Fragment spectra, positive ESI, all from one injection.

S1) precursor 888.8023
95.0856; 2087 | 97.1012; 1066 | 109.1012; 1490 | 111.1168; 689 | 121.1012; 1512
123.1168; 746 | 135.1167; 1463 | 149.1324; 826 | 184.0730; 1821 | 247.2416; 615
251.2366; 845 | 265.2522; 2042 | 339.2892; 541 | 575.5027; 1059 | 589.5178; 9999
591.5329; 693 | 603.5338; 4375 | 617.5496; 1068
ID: triacylglycerol; TG 53:3; C56H102O6; [M+NH4]+. Sum composition; the individual chains are not resolved. Retention time: 70.2 min.
Peak formulas, by exact mass: 617.5496 C40H73O4+; 603.5338 C39H71O4+; 591.5329 C38H71O4+; 589.5178 C38H69O4+; 575.5027 C37H67O4+; 339.2892 C21H39O3+; 265.2522 C18H33O+; 251.2366 C17H31O+; 247.2416 C18H31+; 149.1324 C11H17+; 135.1167 C10H15+; 123.1168 C9H15+; 121.1012 C9H13+; 111.1168 C8H15+; 109.1012 C8H13+; 97.1012 C7H13+; 95.0856 C7H11+

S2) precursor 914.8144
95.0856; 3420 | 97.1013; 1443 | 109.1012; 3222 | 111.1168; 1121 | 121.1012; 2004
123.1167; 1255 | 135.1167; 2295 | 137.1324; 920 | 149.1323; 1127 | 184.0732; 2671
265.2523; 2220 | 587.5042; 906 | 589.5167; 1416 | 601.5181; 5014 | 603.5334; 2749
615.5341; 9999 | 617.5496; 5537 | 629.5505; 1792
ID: Level 3: TG 55:4 | C58H104O6 | [M+NH4]+. Sum composition; the individual chains are not resolved. Retention time: 70.5 min.
Peak formulas, by exact mass: 629.5505 C41H73O4+; 617.5496 C40H73O4+; 615.5341 C40H71O4+; 603.5334 C39H71O4+; 601.5181 C39H69O4+; 589.5167 C38H69O4+; 587.5042 C38H67O4+; 265.2523 C18H33O+; 149.1323 C11H17+; 137.1324 C10H17+; 135.1167 C10H15+; 123.1167 C9H15+; 121.1012 C9H13+; 111.1168 C8H15+; 109.1012 C8H13+; 97.1013 C7H13+; 95.0856 C7H11+

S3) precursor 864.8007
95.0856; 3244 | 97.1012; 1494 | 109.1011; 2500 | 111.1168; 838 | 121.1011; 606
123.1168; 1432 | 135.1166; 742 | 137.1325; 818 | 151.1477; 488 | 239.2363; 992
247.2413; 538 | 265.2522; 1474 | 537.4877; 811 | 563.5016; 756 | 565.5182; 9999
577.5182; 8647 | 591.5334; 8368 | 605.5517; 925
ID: [M+NH4]+ of TG 51:1, C54H102O6 (rule-based lipid annotation). Retention time: 70.9 min.
Peak formulas, by exact mass: 605.5517 C39H73O4+; 591.5334 C38H71O4+; 577.5182 C37H69O4+; 565.5182 C36H69O4+; 563.5016 C36H67O4+; 537.4877 C34H65O4+; 265.2522 C18H33O+; 247.2413 C18H31+; 239.2363 C16H31O+; 151.1477 C11H19+; 137.1325 C10H17+; 135.1166 C10H15+; 123.1168 C9H15+; 121.1011 C9H13+; 111.1168 C8H15+; 109.1011 C8H13+; 97.1012 C7H13+; 95.0856 C7H11+

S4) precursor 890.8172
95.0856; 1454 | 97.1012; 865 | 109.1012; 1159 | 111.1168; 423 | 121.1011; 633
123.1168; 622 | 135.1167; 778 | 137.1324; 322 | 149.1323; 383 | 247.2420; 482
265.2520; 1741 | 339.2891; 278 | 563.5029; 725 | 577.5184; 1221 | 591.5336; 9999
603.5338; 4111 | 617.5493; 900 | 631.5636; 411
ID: Level 3: TG 53:2 | C56H104O6 | [M+NH4]+. Retention time: 70.9 min.
Peak formulas, by exact mass: 631.5636 C41H75O4+; 617.5493 C40H73O4+; 603.5338 C39H71O4+; 591.5336 C38H71O4+; 577.5184 C37H69O4+; 563.5029 C36H67O4+; 265.2520 C18H33O+; 247.2420 C18H31+; 135.1167 C10H15+; 123.1168 C9H15+; 121.1011 C9H13+; 111.1168 C8H15+; 109.1012 C8H13+; 97.1012 C7H13+; 95.0856 C7H11+

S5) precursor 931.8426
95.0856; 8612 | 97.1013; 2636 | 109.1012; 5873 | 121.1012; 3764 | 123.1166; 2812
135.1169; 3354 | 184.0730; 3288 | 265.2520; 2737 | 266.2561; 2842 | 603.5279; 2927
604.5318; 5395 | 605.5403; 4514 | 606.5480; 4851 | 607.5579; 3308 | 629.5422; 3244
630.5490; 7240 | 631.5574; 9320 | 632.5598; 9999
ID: Level 4: C58H107NO6 | [M+NH4]+. Retention time: 71.0 min.
Peak formulas, by exact mass: 632.5598 C40H74NO4+; 606.5480 C38H72NO4+; 604.5318 C38H70NO4+; 603.5279 C34H71N2O6+; 265.2520 C18H33O+; 184.0730 C9H12O4+•; 135.1169 C10H15+; 123.1166 C9H15+; 121.1012 C9H13+; 109.1012 C8H13+; 97.1013 C7H13+; 95.0856 C7H11+

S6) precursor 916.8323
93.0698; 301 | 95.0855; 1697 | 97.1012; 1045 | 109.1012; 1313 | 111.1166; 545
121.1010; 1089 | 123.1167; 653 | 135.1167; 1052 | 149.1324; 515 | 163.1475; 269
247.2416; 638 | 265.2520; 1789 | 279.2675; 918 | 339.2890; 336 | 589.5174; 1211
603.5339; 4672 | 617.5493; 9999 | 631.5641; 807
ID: triacylglycerol; TG 55:3; C58H106O6; [M+NH4]+. Retention time: 71.0 min.
Peak formulas, by exact mass: 631.5641 C41H75O4+; 617.5493 C40H73O4+; 603.5339 C39H71O4+; 589.5174 C38H69O4+; 279.2675 C19H35O+; 265.2520 C18H33O+; 247.2416 C18H31+; 149.1324 C11H17+; 135.1167 C10H15+; 123.1167 C9H15+; 121.1010 C9H13+; 111.1166 C8H15+; 109.1012 C8H13+; 97.1012 C7H13+; 95.0855 C7H11+

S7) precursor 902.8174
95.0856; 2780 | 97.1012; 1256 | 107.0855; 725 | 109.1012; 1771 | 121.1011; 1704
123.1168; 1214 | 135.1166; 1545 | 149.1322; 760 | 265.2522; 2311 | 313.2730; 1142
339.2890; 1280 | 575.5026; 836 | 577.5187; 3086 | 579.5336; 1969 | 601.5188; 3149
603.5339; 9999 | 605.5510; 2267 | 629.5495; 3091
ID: Level 3: TG 54:3 | C57H104O6 | [M+NH4]+. Retention time: 71.0 min.
Peak formulas, by exact mass: 629.5495 C41H73O4+; 605.5510 C39H73O4+; 603.5339 C39H71O4+; 601.5188 C39H69O4+; 579.5336 C37H71O4+; 577.5187 C37H69O4+; 575.5026 C37H67O4+; 339.2890 C21H39O3+; 313.2730 C19H37O3+; 265.2522 C18H33O+; 149.1322 C11H17+; 135.1166 C10H15+; 123.1168 C9H15+; 121.1011 C9H13+; 109.1012 C8H13+; 107.0855 C8H11+; 97.1012 C7H13+; 95.0856 C7H11+

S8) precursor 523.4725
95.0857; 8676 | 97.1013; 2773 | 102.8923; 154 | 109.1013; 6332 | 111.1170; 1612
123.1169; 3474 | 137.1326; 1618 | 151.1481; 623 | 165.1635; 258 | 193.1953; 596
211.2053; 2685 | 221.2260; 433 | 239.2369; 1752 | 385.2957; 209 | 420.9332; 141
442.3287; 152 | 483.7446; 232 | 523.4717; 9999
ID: Ion formula C33H63O4+; adduct and structure open. Class: Glycerolipids. Retention time: 71.2 min.
Peak formulas, by exact mass: 523.4717 precursor; 239.2369 C16H31O+; 221.2260 C16H29+; 211.2053 C14H27O+; 193.1953 C14H25+; 151.1481 C11H19+; 137.1326 C10H17+; 123.1169 C9H15+; 111.1170 C8H15+; 109.1013 C8H13+; 97.1013 C7H13+; 95.0857 C7H11+

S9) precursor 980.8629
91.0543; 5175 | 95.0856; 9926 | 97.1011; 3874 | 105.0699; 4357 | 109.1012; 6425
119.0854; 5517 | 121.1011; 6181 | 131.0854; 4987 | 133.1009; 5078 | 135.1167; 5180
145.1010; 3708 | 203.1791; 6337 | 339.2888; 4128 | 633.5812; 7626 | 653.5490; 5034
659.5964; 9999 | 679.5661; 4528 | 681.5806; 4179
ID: Level 3: TG 60:6 | C63H110O6 | [M+NH4]+. Sum composition; the individual chains are not resolved. Retention time: 71.4 min.
Peak formulas, by exact mass: 681.5806 C45H77O4+; 679.5661 C45H75O4+; 659.5964 C43H79O4+; 653.5490 C43H73O4+; 633.5812 C41H77O4+; 339.2888 C21H39O3+; 203.1791 C15H23+; 145.1010 C11H13+; 135.1167 C10H15+; 133.1009 C10H13+; 131.0854 C10H11+; 121.1011 C9H13+; 119.0854 C9H11+; 109.1012 C8H13+; 105.0699 C8H9+; 97.1011 C7H13+; 95.0856 C7H11+; 91.0543 C7H7+

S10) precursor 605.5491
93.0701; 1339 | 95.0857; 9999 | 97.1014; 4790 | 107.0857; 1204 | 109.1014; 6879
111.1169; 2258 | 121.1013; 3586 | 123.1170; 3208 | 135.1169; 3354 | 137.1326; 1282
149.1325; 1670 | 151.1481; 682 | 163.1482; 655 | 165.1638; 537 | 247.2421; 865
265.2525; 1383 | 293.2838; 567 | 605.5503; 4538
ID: Ion formula C39H73O4+; adduct and structure open. Class: Glycerolipids. Retention time: 71.4 min.
Peak formulas, by exact mass: 605.5503 precursor; 293.2838 C20H37O+; 265.2525 C18H33O+; 247.2421 C18H31+; 165.1638 C12H21+; 163.1482 C12H19+; 151.1481 C11H19+; 149.1325 C11H17+; 137.1326 C10H17+; 135.1169 C10H15+; 123.1170 C9H15+; 121.1013 C9H13+; 111.1169 C8H15+; 109.1014 C8H13+; 107.0857 C8H11+; 97.1014 C7H13+; 95.0857 C7H11+; 93.0701 C7H9+

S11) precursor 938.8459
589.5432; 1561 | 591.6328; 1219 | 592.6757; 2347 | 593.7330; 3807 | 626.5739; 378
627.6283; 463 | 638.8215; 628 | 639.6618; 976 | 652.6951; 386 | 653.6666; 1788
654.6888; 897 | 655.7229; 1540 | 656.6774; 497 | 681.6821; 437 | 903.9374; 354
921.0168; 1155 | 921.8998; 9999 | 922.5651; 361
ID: No annotation. Retention time: 71.6 min.

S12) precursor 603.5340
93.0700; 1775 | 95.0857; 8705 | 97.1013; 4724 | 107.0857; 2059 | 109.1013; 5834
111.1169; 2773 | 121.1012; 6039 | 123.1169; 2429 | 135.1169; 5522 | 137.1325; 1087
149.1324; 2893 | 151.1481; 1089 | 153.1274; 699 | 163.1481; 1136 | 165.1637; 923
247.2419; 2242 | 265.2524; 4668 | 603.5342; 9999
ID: Ion formula C39H71O4+; adduct and structure open. Class: Glycerolipids. Retention time: 71.6 min.
Peak formulas, by exact mass: 603.5342 precursor; 265.2524 C18H33O+; 247.2419 C18H31+; 165.1637 C12H21+; 163.1481 C12H19+; 153.1274 C10H17O+; 151.1481 C11H19+; 149.1324 C11H17+; 137.1325 C10H17+; 135.1169 C10H15+; 123.1169 C9H15+; 121.1012 C9H13+; 111.1169 C8H15+; 109.1013 C8H13+; 107.0857 C8H11+; 97.1013 C7H13+; 95.0857 C7H11+; 93.0700 C7H9+

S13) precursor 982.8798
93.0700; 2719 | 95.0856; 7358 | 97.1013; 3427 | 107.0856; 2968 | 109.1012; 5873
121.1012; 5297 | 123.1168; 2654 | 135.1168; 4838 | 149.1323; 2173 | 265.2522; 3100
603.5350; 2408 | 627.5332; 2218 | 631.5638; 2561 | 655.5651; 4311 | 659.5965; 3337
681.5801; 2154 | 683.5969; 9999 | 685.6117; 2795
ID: triacylglycerol; TG 60:5; C63H112O6; [M+NH4]+. Retention time: 71.7 min.
Peak formulas, by exact mass: 685.6117 C45H81O4+; 683.5969 C45H79O4+; 681.5801 C45H77O4+; 659.5965 C43H79O4+; 655.5651 C43H75O4+; 631.5638 C41H75O4+; 627.5332 C41H71O4+; 603.5350 C39H71O4+; 265.2522 C18H33O+; 149.1323 C11H17+; 135.1168 C10H15+; 123.1168 C9H15+; 121.1012 C9H13+; 109.1012 C8H13+; 107.0856 C8H11+; 97.1013 C7H13+; 95.0856 C7H11+; 93.0700 C7H9+

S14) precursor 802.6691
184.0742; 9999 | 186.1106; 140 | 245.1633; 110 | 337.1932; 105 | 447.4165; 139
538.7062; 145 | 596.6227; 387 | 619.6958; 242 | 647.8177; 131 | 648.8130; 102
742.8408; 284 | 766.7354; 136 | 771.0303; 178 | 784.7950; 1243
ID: Lipid: PC O-38:1 (C46H92NO7P, [M+H]+). Retention time: 71.8 min.
Peak formulas, by exact mass: 184.0742 C5H15NO4P+

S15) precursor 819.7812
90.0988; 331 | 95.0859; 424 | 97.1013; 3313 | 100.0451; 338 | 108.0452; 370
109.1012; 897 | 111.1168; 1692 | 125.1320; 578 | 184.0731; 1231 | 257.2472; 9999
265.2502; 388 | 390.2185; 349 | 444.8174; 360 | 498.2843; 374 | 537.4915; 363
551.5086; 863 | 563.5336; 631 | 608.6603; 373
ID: Likely formula C53H102O5 ([M+H]+, ion C53H103O5+). Class: Glycerolipids. Retention time: 71.8 min.
Peak formulas, by exact mass: 257.2472 C16H33O2+; 184.0731 C9H12O4+•; 125.1320 C9H17+; 111.1168 C8H15+; 109.1012 C8H13+; 97.1013 C7H13+; 95.0859 C7H11+

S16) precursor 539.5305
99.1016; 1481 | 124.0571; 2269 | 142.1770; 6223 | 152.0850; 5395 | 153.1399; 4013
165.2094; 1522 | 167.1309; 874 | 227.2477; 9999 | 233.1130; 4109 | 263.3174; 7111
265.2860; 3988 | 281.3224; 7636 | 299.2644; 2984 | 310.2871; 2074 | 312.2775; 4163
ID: Unassigned. Retention time: 71.9 min.

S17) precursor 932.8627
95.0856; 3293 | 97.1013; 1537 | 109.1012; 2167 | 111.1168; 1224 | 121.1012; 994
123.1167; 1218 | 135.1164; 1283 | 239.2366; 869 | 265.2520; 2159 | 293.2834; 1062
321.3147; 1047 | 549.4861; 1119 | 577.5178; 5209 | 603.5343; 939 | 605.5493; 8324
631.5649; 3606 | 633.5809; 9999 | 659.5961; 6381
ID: Lipid: TG 56:2 (C59H110O6, [M+NH4]+). Retention time: 72.0 min.
Peak formulas, by exact mass: 659.5961 C43H79O4+; 633.5809 C41H77O4+; 631.5649 C41H75O4+; 605.5493 C39H73O4+; 603.5343 C39H71O4+; 577.5178 C37H69O4+; 549.4861 C35H65O4+; 321.3147 C22H41O+; 293.2834 C20H37O+; 265.2520 C18H33O+; 239.2366 C16H31O+; 135.1164 C10H15+; 123.1167 C9H15+; 121.1012 C9H13+; 111.1168 C8H15+; 109.1012 C8H13+; 97.1013 C7H13+; 95.0856 C7H11+

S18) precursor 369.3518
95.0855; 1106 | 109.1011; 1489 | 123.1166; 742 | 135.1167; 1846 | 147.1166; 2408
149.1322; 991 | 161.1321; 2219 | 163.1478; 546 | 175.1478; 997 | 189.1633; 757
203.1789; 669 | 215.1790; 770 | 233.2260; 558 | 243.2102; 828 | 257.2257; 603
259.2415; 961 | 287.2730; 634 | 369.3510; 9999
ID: Ion formula C27H45+; adduct and structure open. Class: Steroids and steroid derivatives. Retention time: 72.1 min.
Peak formulas, by exact mass: 369.3510 precursor; 287.2730 C21H35+; 259.2415 C19H31+; 257.2257 C19H29+; 243.2102 C18H27+; 233.2260 C17H29+; 215.1790 C16H23+; 203.1789 C15H23+; 189.1633 C14H21+; 175.1478 C13H19+; 163.1478 C12H19+; 161.1321 C12H17+; 149.1322 C11H17+; 147.1166 C11H15+; 135.1167 C10H15+; 123.1166 C9H15+; 109.1011 C8H13+; 95.0855 C7H11+

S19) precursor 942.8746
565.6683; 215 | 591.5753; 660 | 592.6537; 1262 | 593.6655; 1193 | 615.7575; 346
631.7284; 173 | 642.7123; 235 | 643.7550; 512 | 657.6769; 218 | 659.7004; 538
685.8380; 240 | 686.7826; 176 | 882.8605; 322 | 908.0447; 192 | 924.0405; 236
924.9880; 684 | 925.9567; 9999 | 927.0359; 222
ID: No confident match or formula. Retention time: 72.3 min.

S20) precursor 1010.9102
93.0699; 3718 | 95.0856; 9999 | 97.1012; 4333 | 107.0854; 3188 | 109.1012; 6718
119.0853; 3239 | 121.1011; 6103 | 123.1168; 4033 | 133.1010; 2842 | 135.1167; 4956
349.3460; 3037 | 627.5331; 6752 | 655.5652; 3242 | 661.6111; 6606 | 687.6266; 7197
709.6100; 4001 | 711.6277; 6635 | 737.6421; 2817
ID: [M+NH4]+ of TG 62:5, C65H116O6 (rule-based lipid annotation). Retention time: 72.4 min.
Peak formulas, by exact mass: 737.6421 C49H85O4+; 711.6277 C47H83O4+; 709.6100 C47H81O4+; 687.6266 C45H83O4+; 661.6111 C43H81O4+; 655.5652 C43H75O4+; 627.5331 C41H71O4+; 349.3460 C24H45O+; 135.1167 C10H15+; 133.1010 C10H13+; 123.1168 C9H15+; 121.1011 C9H13+; 119.0853 C9H11+; 109.1012 C8H13+; 107.0854 C8H11+; 97.1012 C7H13+; 95.0856 C7H11+; 93.0699 C7H9+

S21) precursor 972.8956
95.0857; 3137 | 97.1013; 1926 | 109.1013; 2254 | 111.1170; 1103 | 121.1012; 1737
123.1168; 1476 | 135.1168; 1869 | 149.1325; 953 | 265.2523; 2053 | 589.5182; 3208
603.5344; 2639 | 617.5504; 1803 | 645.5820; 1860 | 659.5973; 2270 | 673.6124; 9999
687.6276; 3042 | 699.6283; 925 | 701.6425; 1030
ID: Lipid: TG 59:3 (C62H114O6, [M+NH4]+). Only the total of carbons and double bonds is known. Retention time: 72.4 min.
Peak formulas, by exact mass: 701.6425 C46H85O4+; 699.6283 C46H83O4+; 687.6276 C45H83O4+; 673.6124 C44H81O4+; 659.5973 C43H79O4+; 645.5820 C42H77O4+; 617.5504 C40H73O4+; 603.5344 C39H71O4+; 589.5182 C38H69O4+; 265.2523 C18H33O+; 149.1325 C11H17+; 135.1168 C10H15+; 123.1168 C9H15+; 121.1012 C9H13+; 111.1170 C8H15+; 109.1013 C8H13+; 97.1013 C7H13+; 95.0857 C7H11+

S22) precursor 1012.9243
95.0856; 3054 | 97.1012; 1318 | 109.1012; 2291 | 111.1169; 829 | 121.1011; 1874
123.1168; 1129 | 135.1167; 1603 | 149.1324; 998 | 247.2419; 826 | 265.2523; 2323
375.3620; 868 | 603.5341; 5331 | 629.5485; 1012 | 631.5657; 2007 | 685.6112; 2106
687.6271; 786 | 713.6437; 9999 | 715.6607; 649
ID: [M+NH4]+ of TG 62:4, C65H118O6 (rule-based lipid annotation). Only the total of carbons and double bonds is known. Retention time: 72.7 min.
Peak formulas, by exact mass: 715.6607 C47H87O4+; 713.6437 C47H85O4+; 687.6271 C45H83O4+; 685.6112 C45H81O4+; 631.5657 C41H75O4+; 629.5485 C41H73O4+; 603.5341 C39H71O4+; 375.3620 C26H47O+; 265.2523 C18H33O+; 247.2419 C18H31+; 149.1324 C11H17+; 135.1167 C10H15+; 123.1168 C9H15+; 121.1011 C9H13+; 111.1169 C8H15+; 109.1012 C8H13+; 97.1012 C7H13+; 95.0856 C7H11+

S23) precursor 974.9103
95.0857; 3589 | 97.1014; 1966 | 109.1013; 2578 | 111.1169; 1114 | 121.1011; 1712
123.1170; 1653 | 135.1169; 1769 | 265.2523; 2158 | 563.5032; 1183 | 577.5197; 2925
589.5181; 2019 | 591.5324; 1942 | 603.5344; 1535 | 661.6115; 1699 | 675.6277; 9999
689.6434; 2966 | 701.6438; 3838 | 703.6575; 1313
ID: Lipid: TG 59:2 (C62H116O6, [M+NH4]+). Retention time: 73.0 min.
Peak formulas, by exact mass: 703.6575 C46H87O4+; 701.6438 C46H85O4+; 689.6434 C45H85O4+; 675.6277 C44H83O4+; 661.6115 C43H81O4+; 603.5344 C39H71O4+; 591.5324 C38H71O4+; 589.5181 C38H69O4+; 577.5197 C37H69O4+; 563.5032 C36H67O4+; 265.2523 C18H33O+; 135.1169 C10H15+; 123.1170 C9H15+; 121.1011 C9H13+; 111.1169 C8H15+; 109.1013 C8H13+; 97.1014 C7H13+; 95.0857 C7H11+

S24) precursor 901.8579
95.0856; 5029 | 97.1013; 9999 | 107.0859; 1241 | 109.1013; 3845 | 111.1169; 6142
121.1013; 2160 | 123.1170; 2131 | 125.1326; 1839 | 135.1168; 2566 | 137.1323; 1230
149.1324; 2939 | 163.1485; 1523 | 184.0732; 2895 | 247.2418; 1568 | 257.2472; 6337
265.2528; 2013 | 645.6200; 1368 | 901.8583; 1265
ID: Best ion formula, uncertain: C59H113O5+. Retention time: 73.1 min.
Peak formulas, by exact mass: 901.8583 precursor; 645.6200 C43H81O3+; 265.2528 C18H33O+; 257.2472 C16H33O2+; 247.2418 C18H31+; 184.0732 C9H12O4+•; 163.1485 C12H19+; 149.1324 C11H17+; 137.1323 C10H17+; 135.1168 C10H15+; 125.1326 C9H17+; 123.1170 C9H15+; 121.1013 C9H13+; 111.1169 C8H15+; 109.1013 C8H13+; 107.0859 C8H11+; 97.1013 C7H13+; 95.0856 C7H11+

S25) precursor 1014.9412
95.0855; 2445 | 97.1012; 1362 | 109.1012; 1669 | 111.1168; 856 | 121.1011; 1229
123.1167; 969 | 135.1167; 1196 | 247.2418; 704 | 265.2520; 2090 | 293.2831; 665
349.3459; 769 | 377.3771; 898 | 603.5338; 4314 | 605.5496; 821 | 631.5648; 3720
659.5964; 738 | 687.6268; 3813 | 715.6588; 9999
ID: Lipid: TG 62:3 (C65H120O6, [M+NH4]+). Only the total of carbons and double bonds is known. Retention time: 73.1 min.
Peak formulas, by exact mass: 715.6588 C47H87O4+; 687.6268 C45H83O4+; 659.5964 C43H79O4+; 631.5648 C41H75O4+; 605.5496 C39H73O4+; 603.5338 C39H71O4+; 377.3771 C26H49O+; 349.3459 C24H45O+; 293.2831 C20H37O+; 265.2520 C18H33O+; 247.2418 C18H31+; 135.1167 C10H15+; 123.1167 C9H15+; 121.1011 C9H13+; 111.1168 C8H15+; 109.1012 C8H13+; 97.1012 C7H13+; 95.0855 C7H11+

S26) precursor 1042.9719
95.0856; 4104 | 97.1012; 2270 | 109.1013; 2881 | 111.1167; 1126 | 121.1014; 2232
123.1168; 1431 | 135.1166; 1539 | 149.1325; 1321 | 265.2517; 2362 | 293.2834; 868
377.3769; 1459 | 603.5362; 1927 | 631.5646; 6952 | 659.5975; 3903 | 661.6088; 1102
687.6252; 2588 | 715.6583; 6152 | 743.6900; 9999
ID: Best ion formula, uncertain: C67H128NO6+. Retention time: 73.7 min.
Peak formulas, by exact mass: 743.6900 C49H91O4+; 715.6583 C47H87O4+; 659.5975 C43H79O4+; 631.5646 C41H75O4+; 603.5362 C39H71O4+; 377.3769 C26H49O+; 293.2834 C20H37O+; 265.2517 C18H33O+; 149.1325 C11H17+; 135.1166 C10H15+; 123.1168 C9H15+; 121.1014 C9H13+; 111.1167 C8H15+; 109.1013 C8H13+; 97.1012 C7H13+; 95.0856 C7H11+

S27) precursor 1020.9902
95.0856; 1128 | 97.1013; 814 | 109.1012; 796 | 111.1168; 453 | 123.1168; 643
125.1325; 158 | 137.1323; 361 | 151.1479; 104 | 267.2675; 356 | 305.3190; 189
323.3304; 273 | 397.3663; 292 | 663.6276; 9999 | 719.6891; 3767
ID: Level 3: TG 62:0 | C65H126O6 | [M+NH4]+. Retention time: 74.8 min.
Peak formulas, by exact mass: 719.6891 C47H91O4+; 663.6276 C43H83O4+; 123.1168 C9H15+; 111.1168 C8H15+; 109.1012 C8H13+; 97.1013 C7H13+; 95.0856 C7H11+

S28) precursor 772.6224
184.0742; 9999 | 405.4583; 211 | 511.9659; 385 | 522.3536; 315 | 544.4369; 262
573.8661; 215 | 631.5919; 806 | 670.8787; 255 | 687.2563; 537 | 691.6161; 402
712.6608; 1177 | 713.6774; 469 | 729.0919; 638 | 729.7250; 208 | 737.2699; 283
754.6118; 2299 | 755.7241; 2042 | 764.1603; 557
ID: [M+H]+ of PC O-36:2, C44H86NO7P (rule-based lipid annotation). Retention time: 77.4 min.
Peak formulas, by exact mass: 754.6118 C44H85NO6P+; 184.0742 C5H15NO4P+

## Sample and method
Organism or sample type: Homo sapiens
Mass spectrometer: LTQ Orbitrap Velos
Time: 0 h
Material: cultured lung cells, lipid extract
Treatment: pandemic H1N1 influenza virus (Cal04)
Method: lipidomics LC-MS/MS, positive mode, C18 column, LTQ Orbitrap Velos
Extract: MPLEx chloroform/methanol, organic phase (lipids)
Strain: Calu-3
Title: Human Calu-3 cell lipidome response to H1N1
Keywords: omics, lipidomics, H7N9
